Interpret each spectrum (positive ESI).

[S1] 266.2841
tall (over 25%): 95.0861 [C7H11+] / 266.2843 [C18H36N+ precursor] | medium (5 to 25%): 55.0551 [C4H7+] / 67.0550 [C5H7+] / 69.0707 [C5H9+] / 81.0706 [C6H9+] / 83.0862 [C6H11+] / 97.1018 [C7H13+] / 109.1017 [C8H13+] | short (up to 5%): 56.0503 [C3H6N+] / 57.0707 [C4H9+] / 70.0657 [C4H8N+] / 71.0864 [C5H11+] / 79.0551 [C6H7+] / 84.0814 [C5H10N+] / 85.1019 [C6H13+] / 96.0895 / 103.0759 / 111.1172 [C8H15+] / 123.1173 [C9H15+] / 137.1328 [C10H17+] / 149.0234
Best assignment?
Composition C18H36N+; not identified further. Confidence 1.00. tR 302 s.

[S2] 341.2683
tall (over 25%): 57.0708 [C4H9+] / 71.0864 [C5H11+] / 127.1120 [C8H15O+] / 141.1275 [C9H17O+] / 301.1423 / 341.2689 [C20H37O4+ precursor] | medium (5 to 25%): 60.0452 / 67.0550 [C5H7+] / 69.0706 [C5H9+] / 81.0706 [C6H9+] / 83.0863 [C6H11+] / 95.0861 [C7H11+] / 109.1014 [C8H13+] / 123.1171 [C9H15+] / 299.2581 [C18H35O3+ (C2H2O lost)] | short (up to 5%): 97.1016 [C7H13+] / 107.0861 / 235.2433 / 245.2289 / 263.2399 [C18H31O+ (C2H6O3 lost)] / 281.2471 / 306.0271
Best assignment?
Composition C20H37O4+; not identified further. Confidence 0.99. tR 312 s.

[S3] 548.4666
tall (over 25%): 88.1128 [C5H14N+] / 210.1854 [C13H24NO+] | medium (5 to 25%): 59.0613 / 81.0708 [C6H9+] / 102.1282 [C6H16N+] / 211.1888 / 227.2124 / 507.3662 / 548.4595 | short (up to 5%): 57.0708 / 67.0551 / 95.0860 / 508.3677
What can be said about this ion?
Composition C32H63NNaO4+; not identified further. This ion alone may not settle the call. Confidence 0.92. tR 313 s.

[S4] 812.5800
tall (over 25%): 184.0736 | medium (5 to 25%): 86.0971 [C5H12N+] / 125.0002 [C2H6O4P+] / 780.5539 [C44H79NO8P+ (CH4O lost)] | short (up to 5%): 60.0817 / 185.0772 / 781.5569
Which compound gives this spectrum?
Tentative composition C45H83NO9P+. tR 315 s.

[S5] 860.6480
tall (over 25%): 184.0735 | medium (5 to 25%): 86.0971 [C5H12N+] / 125.0001 [C2H6O4P+] / 784.5861 [C48H81O6P+•] | short (up to 5%): 60.0816 / 185.0771 / 785.5900
Identity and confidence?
Composition C51H91NO7P+; not identified further. Class: Glycerophospholipids. Confidence 0.97. tR 317 s.

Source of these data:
Species: Homo sapiens
Preparation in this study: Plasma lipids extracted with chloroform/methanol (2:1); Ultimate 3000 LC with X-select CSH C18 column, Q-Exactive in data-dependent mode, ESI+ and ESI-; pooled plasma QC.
Extract: chloroform/methanol (2:1)
Material: plasma
Project: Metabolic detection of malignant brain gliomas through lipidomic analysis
Tags: Malignant brain gliomas, Lipidomics
